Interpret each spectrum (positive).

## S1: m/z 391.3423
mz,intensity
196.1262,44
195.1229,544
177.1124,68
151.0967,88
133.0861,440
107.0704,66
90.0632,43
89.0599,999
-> Composition C22H47O5+; not identified further. Class: Organooxygen compounds. Confidence 1.00. tR 6.4 min.
Fragment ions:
m/z 195.1229 C8H19O5+
m/z 151.0967 C6H15O4+
m/z 107.0704 C4H11O3+

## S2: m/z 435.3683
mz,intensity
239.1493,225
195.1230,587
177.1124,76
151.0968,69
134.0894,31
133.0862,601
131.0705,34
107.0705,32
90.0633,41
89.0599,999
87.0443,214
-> Likely formula C24H50O6 ([M+H]+, ion C24H51O6+). Class: Organooxygen compounds. Confidence 0.93. tR 6.4 min.
Candidates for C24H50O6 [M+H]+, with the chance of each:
CCCCCCCCCCCCCCOCCOCCOCCOCCOCCO (53%)
none of these (47%)
Fragment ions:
m/z 239.1493 C10H23O6+
m/z 195.1230 C8H19O5+
m/z 151.0968 C6H15O4+
m/z 87.0443 C4H7O2+

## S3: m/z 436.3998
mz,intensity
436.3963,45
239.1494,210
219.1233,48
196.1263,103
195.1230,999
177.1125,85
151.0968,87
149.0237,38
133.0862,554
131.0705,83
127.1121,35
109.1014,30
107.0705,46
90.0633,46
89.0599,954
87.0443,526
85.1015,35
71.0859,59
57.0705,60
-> Likely formula C24H50O5 ([M+NH4]+, ion C24H54NO5+). Class: Organooxygen compounds. Confidence 0.91. tR 6.5 min.
Candidates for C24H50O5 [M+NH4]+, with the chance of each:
2-[2-[2-(2-hexadecoxyethoxy)ethoxy]ethoxy]ethanol, CCCCCCCCCCCCCCCCOCCOCCOCCOCCO (51%)
none of these (49%)
Fragment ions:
m/z 436.3963 C24H54NO5+ (precursor)
m/z 195.1230 C8H19O5+
m/z 151.0968 C6H15O4+
m/z 131.0705 C6H11O3+
m/z 107.0705 C4H11O3+
m/z 87.0443 C4H7O2+
m/z 71.0859 C5H11+
m/z 57.0705 C4H9+

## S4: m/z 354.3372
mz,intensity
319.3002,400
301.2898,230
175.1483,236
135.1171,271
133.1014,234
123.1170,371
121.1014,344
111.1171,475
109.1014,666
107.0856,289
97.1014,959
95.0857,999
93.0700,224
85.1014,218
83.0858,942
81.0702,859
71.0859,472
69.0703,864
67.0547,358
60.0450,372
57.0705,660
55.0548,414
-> Composition C22H44NO2+; not identified further. Confidence 1.00. tR 6.5 min.
Fragment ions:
m/z 319.3002 C22H39O+
m/z 301.2898 C22H37+
m/z 175.1483 C13H19+
m/z 135.1171 C10H15+
m/z 133.1014 C10H13+
m/z 123.1170 C9H15+
m/z 121.1014 C9H13+
m/z 111.1171 C8H15+
m/z 109.1014 C8H13+
m/z 107.0856 C8H11+
m/z 97.1014 C7H13+
m/z 95.0857 C7H11+
m/z 93.0700 C7H9+
m/z 85.1014 C6H13+
m/z 83.0858 C6H11+
m/z 81.0702 C6H9+
m/z 71.0859 C5H11+
m/z 69.0703 C5H9+
m/z 67.0547 C5H7+
m/z 60.0450 C2H6NO+
m/z 57.0705 C4H9+
m/z 55.0548 C4H7+

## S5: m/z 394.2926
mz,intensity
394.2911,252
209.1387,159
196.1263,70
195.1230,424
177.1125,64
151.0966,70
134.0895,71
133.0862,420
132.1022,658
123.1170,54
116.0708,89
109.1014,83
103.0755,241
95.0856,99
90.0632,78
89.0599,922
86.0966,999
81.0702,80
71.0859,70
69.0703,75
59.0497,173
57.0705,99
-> Composition C21H41NNaO4+; not identified further. Another ion of the same compound would help confirm this. Confidence 0.92. tR 6.4 min.
Fragment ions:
m/z 394.2911 C21H41NNaO4+ (precursor)
m/z 151.0966 C6H15O4+
m/z 132.1022 C6H14NO2+
m/z 123.1170 C9H15+
m/z 116.0708 C5H10NO2+
m/z 109.1014 C8H13+
m/z 103.0755 C5H11O2+
m/z 95.0856 C7H11+
m/z 86.0966 C5H12N+
m/z 81.0702 C6H9+
m/z 71.0859 C5H11+
m/z 69.0703 C5H9+
m/z 59.0497 C3H7O+
m/z 57.0705 C4H9+

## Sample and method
Organism: Mus musculus
Acquired on: Q Exactive
Preparation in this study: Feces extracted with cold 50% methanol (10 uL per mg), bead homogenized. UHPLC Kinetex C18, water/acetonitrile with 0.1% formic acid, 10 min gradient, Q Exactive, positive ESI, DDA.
Material: feces
Method: C18 positive mode DDA Q Exactive
Title: Maternal Infant Mouse Antibiotics
Accession: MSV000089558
